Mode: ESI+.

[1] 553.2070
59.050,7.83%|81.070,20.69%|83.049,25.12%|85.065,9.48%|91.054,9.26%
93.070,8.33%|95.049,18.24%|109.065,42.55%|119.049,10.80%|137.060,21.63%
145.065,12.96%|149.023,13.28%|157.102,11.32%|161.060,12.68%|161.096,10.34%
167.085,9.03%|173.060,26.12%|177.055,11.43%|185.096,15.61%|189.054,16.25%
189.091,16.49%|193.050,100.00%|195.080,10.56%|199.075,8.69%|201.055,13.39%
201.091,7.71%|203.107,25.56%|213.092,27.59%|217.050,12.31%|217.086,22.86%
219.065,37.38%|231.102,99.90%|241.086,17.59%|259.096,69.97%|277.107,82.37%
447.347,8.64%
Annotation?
The ion is C30H33O10+. It comes off at 9.9 min.
Annotated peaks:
- 277.107 = C15H17O5+
- 259.096 = C15H15O4+
- 241.086 = C15H13O3+
- 231.102 = C14H15O3+
- 219.065 = C12H11O4+
- 217.086 = C13H13O3+
- 217.050 = C12H9O4+
- 213.092 = C14H13O2+
- 203.107 = C13H15O2+
- 201.091 = C13H13O2+
- 201.055 = C12H9O3+
- 199.075 = C13H11O2+
- 195.080 = C14H11O+
- 193.050 = C10H9O4+
- 189.091 = C12H13O2+
- 189.054 = C11H9O3+
- 185.096 = C13H13O+
- 177.055 = C10H9O3+
- 173.060 = C11H9O2+
- 167.085 = C13H11+
- 161.096 = C11H13O+
- 161.060 = C10H9O2+
- 157.102 = C12H13+
- 149.023 = C8H5O3+
- 145.065 = C10H9O+
- 137.060 = C8H9O2+
- 119.049 = C8H7O+
- 109.065 = C7H9O+
- 95.049 = C6H7O+
- 93.070 = C7H9+
- 91.054 = C7H7+
- 85.065 = C5H9O+
- 83.049 = C5H7O+
- 81.070 = C6H9+
- 59.050 = C3H7O+

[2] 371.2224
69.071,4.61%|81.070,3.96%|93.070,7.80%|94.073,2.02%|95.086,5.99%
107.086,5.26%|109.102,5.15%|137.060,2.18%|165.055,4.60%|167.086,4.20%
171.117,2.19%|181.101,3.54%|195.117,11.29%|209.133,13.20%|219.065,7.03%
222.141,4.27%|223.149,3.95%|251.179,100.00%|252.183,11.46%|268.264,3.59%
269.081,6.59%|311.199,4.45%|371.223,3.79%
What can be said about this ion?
The ion is C23H31O4+. Likely class: Prenol lipids. It comes off at 10.0 min.
Annotated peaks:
- 371.223 = C23H31O4+ precursor
- 311.199 = C21H27O2+
- 251.179 = C19H23+
- 219.065 = C12H11O4+
- 209.133 = C16H17+
- 195.117 = C15H15+
- 167.086 = C13H11+
- 165.055 = C9H9O3+
- 109.102 = C8H13+
- 107.086 = C8H11+
- 95.086 = C7H11+
- 93.070 = C7H9+
- 69.071 = C5H9+

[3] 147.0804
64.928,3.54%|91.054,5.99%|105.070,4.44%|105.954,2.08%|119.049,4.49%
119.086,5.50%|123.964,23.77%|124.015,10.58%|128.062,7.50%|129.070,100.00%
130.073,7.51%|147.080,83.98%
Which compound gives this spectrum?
The ion is C10H11O+. It comes off at 9.8 min.
Annotated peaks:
- 147.080 = C10H11O+ precursor
- 129.070 = C10H9+
- 119.086 = C9H11+
- 119.049 = C8H7O+
- 105.070 = C8H9+
- 91.054 = C7H7+
Candidates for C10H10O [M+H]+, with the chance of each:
- 2-Tetralone, O=C1CCc2ccccc2C1 (0.15)
- something else (0.85)

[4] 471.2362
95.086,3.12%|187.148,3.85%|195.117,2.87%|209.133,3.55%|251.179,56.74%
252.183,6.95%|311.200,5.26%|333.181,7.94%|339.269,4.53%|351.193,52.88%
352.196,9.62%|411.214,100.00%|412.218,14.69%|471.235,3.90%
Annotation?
Likely formula C25H36O7 ([M+Na]+, ion C25H36NaO7+). It comes off at 10.0 min.
Annotated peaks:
- 471.235 = C25H36NaO7+ precursor
- 411.214 = C23H32NaO5+
- 333.181 = C21H26NaO2+
- 251.179 = C19H23+

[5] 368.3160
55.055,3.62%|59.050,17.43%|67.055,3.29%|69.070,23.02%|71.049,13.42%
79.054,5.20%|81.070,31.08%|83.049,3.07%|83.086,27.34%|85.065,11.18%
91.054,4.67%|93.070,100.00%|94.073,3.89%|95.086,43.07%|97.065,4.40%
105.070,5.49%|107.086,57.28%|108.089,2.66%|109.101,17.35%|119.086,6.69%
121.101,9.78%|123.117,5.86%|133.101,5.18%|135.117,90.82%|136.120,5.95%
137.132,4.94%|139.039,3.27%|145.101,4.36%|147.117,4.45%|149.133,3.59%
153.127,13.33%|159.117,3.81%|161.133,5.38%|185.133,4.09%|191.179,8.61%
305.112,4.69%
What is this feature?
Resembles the [M+CH3CN+H]+ spectrum of FA 18:1;O (m/z 340.2846); the precursor differs by +C2H4. 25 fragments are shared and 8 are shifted. So [M+CH3CN+H]+ of C20H38O3. The formula is firmer than the structure. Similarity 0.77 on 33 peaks. It comes off at 10.0 min.
Annotated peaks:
- 191.179 = C14H23+
- 185.133 = C14H17+
- 161.133 = C12H17+
- 159.117 = C12H15+
- 153.127 = C10H17O+
- 149.133 = C11H17+
- 147.117 = C11H15+
- 145.101 = C11H13+
- 137.132 = C10H17+
- 135.117 = C10H15+
- 133.101 = C10H13+
- 123.117 = C9H15+
- 121.101 = C9H13+
- 119.086 = C9H11+
- 109.101 = C8H13+
- 107.086 = C8H11+
- 105.070 = C8H9+
- 97.065 = C6H9O+
- 95.086 = C7H11+
- 93.070 = C7H9+
- 91.054 = C7H7+
- 85.065 = C5H9O+
- 83.086 = C6H11+
- 81.070 = C6H9+
- 79.054 = C6H7+
- 71.049 = C4H7O+

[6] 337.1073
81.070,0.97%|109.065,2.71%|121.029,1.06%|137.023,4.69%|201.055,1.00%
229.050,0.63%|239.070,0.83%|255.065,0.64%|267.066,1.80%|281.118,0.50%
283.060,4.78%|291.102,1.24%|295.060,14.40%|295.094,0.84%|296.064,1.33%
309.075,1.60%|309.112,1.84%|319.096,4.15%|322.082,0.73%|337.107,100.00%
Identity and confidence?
[M+H]+, C20H16O5, CC1(C)C=Cc2c(ccc(-c3coc4cc(O)ccc4c3=O)c2O)O1, Glabrone [level 2]. Belongs to Isoflavonoids. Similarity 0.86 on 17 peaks. It comes off at 9.9 min.
Annotated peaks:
- 337.107 = C20H17O5+ precursor
- 319.096 = C20H15O4+
- 309.112 = C19H17O4+
- 309.075 = C18H13O5+
- 295.060 = C17H11O5+
- 291.102 = C19H15O3+
- 283.060 = C16H11O5+
- 281.118 = C18H17O3+
- 267.066 = C16H11O4+
- 255.065 = C15H11O4+
- 239.070 = C15H11O3+
- 229.050 = C13H9O4+
- 201.055 = C12H9O3+
- 137.023 = C7H5O3+
- 109.065 = C7H9O+
- 81.070 = C6H9+

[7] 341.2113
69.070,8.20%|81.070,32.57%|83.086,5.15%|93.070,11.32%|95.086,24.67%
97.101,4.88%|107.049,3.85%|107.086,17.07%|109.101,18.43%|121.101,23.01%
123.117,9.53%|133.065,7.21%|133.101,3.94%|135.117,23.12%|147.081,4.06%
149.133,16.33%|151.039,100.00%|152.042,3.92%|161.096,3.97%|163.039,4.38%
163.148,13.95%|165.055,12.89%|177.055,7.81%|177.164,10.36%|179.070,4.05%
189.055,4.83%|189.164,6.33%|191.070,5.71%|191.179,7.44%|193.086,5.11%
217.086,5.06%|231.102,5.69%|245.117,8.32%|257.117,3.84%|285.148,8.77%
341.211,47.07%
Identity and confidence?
The ion is C22H29O3+. Likely class: Prenol lipids. It comes off at 9.9 min.
Annotated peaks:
- 341.211 = C22H29O3+ precursor
- 285.148 = C18H21O3+
- 245.117 = C15H17O3+
- 231.102 = C14H15O3+
- 217.086 = C13H13O3+
- 193.086 = C11H13O3+
- 191.179 = C14H23+
- 191.070 = C11H11O3+
- 189.164 = C14H21+
- 189.055 = C11H9O3+
- 179.070 = C10H11O3+
- 177.164 = C13H21+
- 177.055 = C10H9O3+
- 165.055 = C9H9O3+
- 163.148 = C12H19+
- 163.039 = C9H7O3+
- 151.039 = C8H7O3+
- 149.133 = C11H17+
- 147.081 = C10H11O+
- 135.117 = C10H15+
- 133.065 = C9H9O+
- 123.117 = C9H15+
- 121.101 = C9H13+
- 109.101 = C8H13+
- 107.086 = C8H11+
- 97.101 = C7H13+
- 95.086 = C7H11+
- 93.070 = C7H9+
- 83.086 = C6H11+
- 81.070 = C6H9+
- 69.070 = C5H9+

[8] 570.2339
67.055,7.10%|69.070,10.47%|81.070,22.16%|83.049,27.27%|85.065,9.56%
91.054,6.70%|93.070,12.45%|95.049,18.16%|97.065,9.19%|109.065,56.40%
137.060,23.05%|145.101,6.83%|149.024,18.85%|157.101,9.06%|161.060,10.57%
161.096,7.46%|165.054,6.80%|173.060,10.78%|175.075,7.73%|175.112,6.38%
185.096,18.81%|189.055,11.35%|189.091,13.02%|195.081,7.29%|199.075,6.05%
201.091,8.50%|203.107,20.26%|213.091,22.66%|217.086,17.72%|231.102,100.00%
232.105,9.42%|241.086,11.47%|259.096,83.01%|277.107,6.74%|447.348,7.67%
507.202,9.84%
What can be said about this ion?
Likely formula C30H32O10 ([M+NH4]+, ion C30H36NO10+). Likely class: Naphthopyrans. It comes off at 10.0 min.
Annotated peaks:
- 507.202 = C29H31O8+
- 277.107 = C15H17O5+
- 259.096 = C15H15O4+
- 241.086 = C15H13O3+
- 231.102 = C14H15O3+
- 217.086 = C13H13O3+
- 213.091 = C14H13O2+
- 203.107 = C13H15O2+
- 201.091 = C13H13O2+
- 199.075 = C13H11O2+
- 195.081 = C14H11O+
- 189.091 = C12H13O2+
- 189.055 = C11H9O3+
- 185.096 = C13H13O+
- 175.112 = C12H15O+
- 175.075 = C11H11O2+
- 173.060 = C11H9O2+
- 165.054 = C9H9O3+
- 161.096 = C11H13O+
- 161.060 = C10H9O2+
- 157.101 = C12H13+
- 149.024 = C8H5O3+
- 145.101 = C11H13+
- 137.060 = C8H9O2+
- 109.065 = C7H9O+
- 97.065 = C6H9O+
- 95.049 = C6H7O+
- 93.070 = C7H9+
- 91.054 = C7H7+
- 85.065 = C5H9O+
- 83.049 = C5H7O+
- 81.070 = C6H9+
- 69.070 = C5H9+
- 67.055 = C5H7+
Candidates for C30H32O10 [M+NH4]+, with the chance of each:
- CC(C)=CC(O)C12OC1C(=O)C1=C(C2=O)C2OC(C)C1C1C(C)OC=C3C(=O)C4(C(O)C=C(C)C)OC4C(=O)C321 (0.30)
- CC(C)=CC(O)C12OC1C(=O)C1=C(C2=O)C2C(C)OC1C13C(=O)C4(C(O)C=C(C)C)OC4C(=O)C1=COC(C)C23 (0.15)
- CC(C)=CC(O)C12OC1C(=O)C1=C(C2=O)C2C(C)OC1C13C(=O)C4OC4(C(O)C=C(C)C)C(=O)C1=COC(C)C23 (in silico) (0.03)
- something else (0.52)

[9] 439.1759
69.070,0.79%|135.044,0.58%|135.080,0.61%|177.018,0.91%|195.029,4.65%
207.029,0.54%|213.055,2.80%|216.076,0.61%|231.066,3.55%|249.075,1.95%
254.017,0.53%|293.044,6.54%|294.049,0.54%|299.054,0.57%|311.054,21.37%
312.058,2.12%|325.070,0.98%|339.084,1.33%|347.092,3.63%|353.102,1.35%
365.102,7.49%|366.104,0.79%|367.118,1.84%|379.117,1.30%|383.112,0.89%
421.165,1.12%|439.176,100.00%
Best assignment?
Likely formula C25H26O7 ([M+H]+, ion C25H27O7+). Likely class: Isoflavonoids. It comes off at 9.9 min.
Annotated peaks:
- 439.176 = C25H27O7+ precursor
- 421.165 = C25H25O6+
- 383.112 = C21H19O7+
- 379.117 = C22H19O6+
- 367.118 = C21H19O6+
- 365.102 = C21H17O6+
- 353.102 = C20H17O6+
- 325.070 = C18H13O6+
- 311.054 = C17H11O6+
- 293.044 = C17H9O5+
- 249.075 = C13H13O5+
- 231.066 = C13H11O4+
- 213.055 = C13H9O3+
- 195.029 = C9H7O5+
- 177.018 = C9H5O4+

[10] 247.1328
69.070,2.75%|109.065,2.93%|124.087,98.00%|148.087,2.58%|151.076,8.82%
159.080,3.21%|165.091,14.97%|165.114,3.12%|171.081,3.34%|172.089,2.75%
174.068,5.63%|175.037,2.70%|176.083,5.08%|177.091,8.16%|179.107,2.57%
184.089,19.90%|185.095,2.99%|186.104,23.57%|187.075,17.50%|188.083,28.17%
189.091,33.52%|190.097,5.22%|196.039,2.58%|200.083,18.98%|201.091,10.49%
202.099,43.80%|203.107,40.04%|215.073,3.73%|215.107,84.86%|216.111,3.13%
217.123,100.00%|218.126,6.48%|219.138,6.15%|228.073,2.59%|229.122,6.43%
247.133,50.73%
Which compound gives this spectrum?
The ion is C15H19O3+. It comes off at 9.9 min.
Annotated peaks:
- 247.133 = C15H19O3+ precursor
- 229.122 = C15H17O2+
- 219.138 = C14H19O2+
- 217.123 = C14H17O2+
- 215.107 = C14H15O2+
- 203.107 = C13H15O2+
- 202.099 = C13H14O2+•
- 201.091 = C13H13O2+
- 200.083 = C13H12O2+•
- 189.091 = C12H13O2+
- 188.083 = C12H12O2+•
- 187.075 = C12H11O2+
- 186.104 = C13H14O+•
- 184.089 = C13H12O+•
- 177.091 = C11H13O2+
- 165.091 = C10H13O2+
- 151.076 = C9H11O2+

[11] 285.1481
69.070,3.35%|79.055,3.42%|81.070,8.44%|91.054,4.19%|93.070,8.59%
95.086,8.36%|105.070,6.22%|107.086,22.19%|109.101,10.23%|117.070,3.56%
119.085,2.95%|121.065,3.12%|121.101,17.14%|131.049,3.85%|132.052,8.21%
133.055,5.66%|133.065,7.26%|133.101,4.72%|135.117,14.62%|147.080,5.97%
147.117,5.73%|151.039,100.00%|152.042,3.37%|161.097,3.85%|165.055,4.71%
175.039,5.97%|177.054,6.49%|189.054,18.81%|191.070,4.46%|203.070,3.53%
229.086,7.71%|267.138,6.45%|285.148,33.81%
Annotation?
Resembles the [M+H-H2O]+ spectrum of 4-hydroxy-3-[(2E,6E)-4-hydroxy-3,7,11-trimethyldodeca-2,6,10-trienyl]benzoic acid (CC(C)=CCCC(C)=CCC(O)C(C)=CCc1cc(C(=O)O)ccc1O, m/z 341.2111); the precursor differs by -C4H8. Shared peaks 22, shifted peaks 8. That gives C18H21O3+. The formula is firmer than the structure. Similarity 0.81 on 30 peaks. It comes off at 9.9 min.
Annotated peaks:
- 285.148 = C18H21O3+ precursor
- 229.086 = C14H13O3+
- 203.070 = C12H11O3+
- 191.070 = C11H11O3+
- 189.054 = C11H9O3+
- 177.054 = C10H9O3+
- 175.039 = C10H7O3+
- 165.055 = C9H9O3+
- 161.097 = C11H13O+
- 151.039 = C8H7O3+
- 147.117 = C11H15+
- 147.080 = C10H11O+
- 135.117 = C10H15+
- 133.101 = C10H13+
- 133.065 = C9H9O+
- 121.101 = C9H13+
- 119.085 = C9H11+
- 109.101 = C8H13+
- 107.086 = C8H11+
- 105.070 = C8H9+
- 95.086 = C7H11+
- 93.070 = C7H9+
- 91.054 = C7H7+
- 81.070 = C6H9+
- 79.055 = C6H7+
- 69.070 = C5H9+

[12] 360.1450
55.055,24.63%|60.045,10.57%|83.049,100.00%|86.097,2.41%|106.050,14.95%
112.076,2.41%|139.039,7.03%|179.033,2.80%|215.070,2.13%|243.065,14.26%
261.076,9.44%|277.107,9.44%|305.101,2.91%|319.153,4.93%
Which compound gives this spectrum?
The ion is C19H22NO6+. Likely class: Coumarins and derivatives. It comes off at 9.9 min.
Annotated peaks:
- 277.107 = C15H17O5+
- 261.076 = C14H13O5+
- 243.065 = C14H11O4+
- 139.039 = C7H7O3+
- 83.049 = C5H7O+
- 55.055 = C4H7+

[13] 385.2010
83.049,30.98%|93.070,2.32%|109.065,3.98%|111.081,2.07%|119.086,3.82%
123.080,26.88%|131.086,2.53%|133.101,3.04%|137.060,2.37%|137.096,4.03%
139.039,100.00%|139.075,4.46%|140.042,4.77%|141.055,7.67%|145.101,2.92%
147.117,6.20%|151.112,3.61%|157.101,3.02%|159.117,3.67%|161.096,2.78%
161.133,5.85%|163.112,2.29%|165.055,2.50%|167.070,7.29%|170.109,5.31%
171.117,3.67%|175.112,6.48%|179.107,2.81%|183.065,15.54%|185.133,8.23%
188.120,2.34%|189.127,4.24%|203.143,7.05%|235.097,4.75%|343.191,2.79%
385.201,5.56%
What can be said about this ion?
The ion is C23H29O5+. It comes off at 10.0 min.
Annotated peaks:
- 385.201 = C23H29O5+ precursor
- 235.097 = C13H15O4+
- 203.143 = C14H19O+
- 189.127 = C13H17O+
- 185.133 = C14H17+
- 183.065 = C9H11O4+
- 175.112 = C12H15O+
- 167.070 = C9H11O3+
- 161.133 = C12H17+
- 147.117 = C11H15+
- 141.055 = C7H9O3+
- 139.075 = C8H11O2+
- 139.039 = C7H7O3+
- 137.096 = C9H13O+
- 123.080 = C8H11O+
- 83.049 = C5H7O+
Candidates, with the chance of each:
- COc1cc(=O)oc(C2(C)OC2C(C)=CC(C)=CC2(C)OC(C)C3(C)OC23)c1C as [M+H-H2O]+ (0.15)
- COc1cc(=O)oc(C(C)=CC(C)(O)C(O)C(C)=CC2(C)OC(C)C3(C)OC23)c1C as [M+H-2H2O]+ (0.11)
- Norpenicyrone, COc1cc(=O)oc(C(C)(O)C=C(C)C(O)C(C)=CC2(C)OC(C)C3(C)OC23)c1C as [M+H-2H2O]+ (0.10)
- COc1cc(=O)oc(C(C)(O)C(O)C(C)=CC(C)=CC2(C)OC(C)C3(C)OC23)c1C as [M+H-2H2O]+ (0.04)
- something else (0.60)

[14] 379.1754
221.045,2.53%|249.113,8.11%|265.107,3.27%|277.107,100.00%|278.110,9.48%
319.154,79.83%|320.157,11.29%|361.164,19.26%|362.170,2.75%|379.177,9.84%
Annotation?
Likely formula C20H26O7 ([M+H]+, ion C20H27O7+). It comes off at 10.0 min.
Annotated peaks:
- 379.177 = C20H27O7+ precursor
- 361.164 = C20H25O6+
- 319.154 = C18H23O5+
- 277.107 = C15H17O5+
- 249.113 = C14H17O4+

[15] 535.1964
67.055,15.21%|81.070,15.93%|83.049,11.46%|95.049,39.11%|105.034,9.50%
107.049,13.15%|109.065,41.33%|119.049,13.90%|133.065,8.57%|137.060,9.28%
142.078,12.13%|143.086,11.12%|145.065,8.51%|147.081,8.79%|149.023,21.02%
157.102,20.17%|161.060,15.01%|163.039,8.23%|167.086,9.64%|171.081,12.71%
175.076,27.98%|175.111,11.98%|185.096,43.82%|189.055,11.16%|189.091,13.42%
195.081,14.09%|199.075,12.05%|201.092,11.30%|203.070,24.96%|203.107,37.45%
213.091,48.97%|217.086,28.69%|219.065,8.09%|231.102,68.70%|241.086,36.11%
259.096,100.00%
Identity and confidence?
The ion is C30H31O9+. It comes off at 9.9 min.
Annotated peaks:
- 259.096 = C15H15O4+
- 241.086 = C15H13O3+
- 231.102 = C14H15O3+
- 219.065 = C12H11O4+
- 217.086 = C13H13O3+
- 213.091 = C14H13O2+
- 203.107 = C13H15O2+
- 203.070 = C12H11O3+
- 201.092 = C13H13O2+
- 199.075 = C13H11O2+
- 195.081 = C14H11O+
- 189.091 = C12H13O2+
- 189.055 = C11H9O3+
- 185.096 = C13H13O+
- 175.076 = C11H11O2+
- 171.081 = C12H11O+
- 167.086 = C13H11+
- 163.039 = C9H7O3+
- 161.060 = C10H9O2+
- 157.102 = C12H13+
- 149.023 = C8H5O3+
- 147.081 = C10H11O+
- 145.065 = C10H9O+
- 143.086 = C11H11+
- 142.078 = C11H10+•
- 137.060 = C8H9O2+
- 133.065 = C9H9O+
- 119.049 = C8H7O+
- 109.065 = C7H9O+
- 107.049 = C7H7O+
- 105.034 = C7H5O+
- 95.049 = C6H7O+
- 83.049 = C5H7O+
- 81.070 = C6H9+
- 67.055 = C5H7+

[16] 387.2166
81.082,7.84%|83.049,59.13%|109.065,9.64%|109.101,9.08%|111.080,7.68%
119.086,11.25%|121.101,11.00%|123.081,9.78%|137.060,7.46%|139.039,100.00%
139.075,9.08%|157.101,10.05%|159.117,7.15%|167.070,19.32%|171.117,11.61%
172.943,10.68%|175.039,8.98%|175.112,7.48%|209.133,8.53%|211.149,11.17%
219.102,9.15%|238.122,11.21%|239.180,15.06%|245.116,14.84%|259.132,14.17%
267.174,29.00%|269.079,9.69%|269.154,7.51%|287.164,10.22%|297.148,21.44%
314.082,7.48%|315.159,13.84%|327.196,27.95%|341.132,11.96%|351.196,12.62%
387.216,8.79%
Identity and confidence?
Likely formula C23H30O5 ([M+H]+, ion C23H31O5+). It comes off at 9.9 min.
Annotated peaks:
- 387.216 = C23H31O5+ precursor
- 351.196 = C23H27O3+
- 327.196 = C21H27O3+
- 315.159 = C19H23O4+
- 297.148 = C19H21O3+
- 287.164 = C18H23O3+
- 269.154 = C18H21O2+
- 267.174 = C19H23O+
- 259.132 = C16H19O3+
- 245.116 = C15H17O3+
- 239.180 = C18H23+
- 219.102 = C13H15O3+
- 211.149 = C16H19+
- 209.133 = C16H17+
- 175.112 = C12H15O+
- 175.039 = C10H7O3+
- 171.117 = C13H15+
- 167.070 = C9H11O3+
- 159.117 = C12H15+
- 157.101 = C12H13+
- 139.075 = C8H11O2+
- 139.039 = C7H7O3+
- 137.060 = C8H9O2+
- 123.081 = C8H11O+
- 121.101 = C9H13+
- 119.086 = C9H11+
- 111.080 = C7H11O+
- 109.101 = C8H13+
- 109.065 = C7H9O+
- 83.049 = C5H7O+
Candidates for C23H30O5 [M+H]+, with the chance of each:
- Nordeoxyverrucosidin, COc1cc(=O)oc(C(C)=CC(C)=CC(C)=CC2(C)OC(C)C3(C)OC23)c1C (0.21)
- COc1cc(=O)oc(C=CC=CC=CC(C)=CC2(C)CC(C)(O)C(C)O2)c1C (in silico) (0.03)
- something else (0.76)

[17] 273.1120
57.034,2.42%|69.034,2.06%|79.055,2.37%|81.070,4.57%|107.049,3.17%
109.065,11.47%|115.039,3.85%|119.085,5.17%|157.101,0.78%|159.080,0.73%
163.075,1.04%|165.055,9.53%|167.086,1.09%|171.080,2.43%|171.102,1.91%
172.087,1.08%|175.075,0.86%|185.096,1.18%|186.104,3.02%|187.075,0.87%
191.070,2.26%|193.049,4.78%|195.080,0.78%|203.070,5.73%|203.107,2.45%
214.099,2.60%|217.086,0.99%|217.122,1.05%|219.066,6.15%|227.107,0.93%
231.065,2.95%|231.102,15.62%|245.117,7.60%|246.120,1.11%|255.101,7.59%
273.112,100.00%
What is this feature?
The ion is C16H17O4+. It comes off at 10.0 min.
Annotated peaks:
- 273.112 = C16H17O4+ precursor
- 255.101 = C16H15O3+
- 245.117 = C15H17O3+
- 231.102 = C14H15O3+
- 231.065 = C13H11O4+
- 227.107 = C15H15O2+
- 219.066 = C12H11O4+
- 217.122 = C14H17O2+
- 217.086 = C13H13O3+
- 214.099 = C14H14O2+•
- 203.107 = C13H15O2+
- 203.070 = C12H11O3+
- 195.080 = C14H11O+
- 193.049 = C10H9O4+
- 191.070 = C11H11O3+
- 187.075 = C12H11O2+
- 186.104 = C13H14O+•
- 185.096 = C13H13O+
- 175.075 = C11H11O2+
- 171.080 = C12H11O+
- 167.086 = C13H11+
- 165.055 = C9H9O3+
- 163.075 = C10H11O2+
- 159.080 = C11H11O+
- 157.101 = C12H13+
- 119.085 = C9H11+
- 115.039 = C5H7O3+
- 109.065 = C7H9O+
- 107.049 = C7H7O+
- 81.070 = C6H9+
- 79.055 = C6H7+
- 69.034 = C4H5O+
- 57.034 = C3H5O+

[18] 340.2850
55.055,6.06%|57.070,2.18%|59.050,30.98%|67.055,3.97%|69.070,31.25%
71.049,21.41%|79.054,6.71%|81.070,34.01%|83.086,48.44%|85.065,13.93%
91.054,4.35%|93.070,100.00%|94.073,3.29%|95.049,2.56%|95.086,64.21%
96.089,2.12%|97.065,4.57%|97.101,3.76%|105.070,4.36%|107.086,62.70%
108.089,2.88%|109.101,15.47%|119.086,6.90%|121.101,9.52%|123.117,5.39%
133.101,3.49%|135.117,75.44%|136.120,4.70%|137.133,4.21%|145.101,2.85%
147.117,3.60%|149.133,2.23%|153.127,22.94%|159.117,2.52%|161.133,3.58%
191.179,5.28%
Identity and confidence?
Likely formula C20H34O3 ([M+NH4]+, ion C20H38NO3+). It comes off at 10.0 min.
Annotated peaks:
- 191.179 = C14H23+
- 153.127 = C10H17O+
- 137.133 = C10H17+
- 135.117 = C10H15+
- 123.117 = C9H15+
- 121.101 = C9H13+
- 119.086 = C9H11+
- 109.101 = C8H13+
- 107.086 = C8H11+
- 105.070 = C8H9+
- 97.065 = C6H9O+
- 95.086 = C7H11+
- 93.070 = C7H9+
- 91.054 = C7H7+
- 85.065 = C5H9O+
- 83.086 = C6H11+
- 81.070 = C6H9+
- 79.054 = C6H7+
- 71.049 = C4H7O+
- 69.070 = C5H9+
- 59.050 = C3H7O+
- 55.055 = C4H7+

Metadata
MS platform: Q-Exactive plus
Study design: Standard mixtures (NIH and NIST sets) were measured at several concentrations with different Q-Exactive LC-MS settings to develop the MassFuser tool. Blanks and a QC mix are included.
Dose: concentration level 1
Run type: standard
Material: NIH standard mixture
Method: MS1 resolution 17K, TOP8
Study: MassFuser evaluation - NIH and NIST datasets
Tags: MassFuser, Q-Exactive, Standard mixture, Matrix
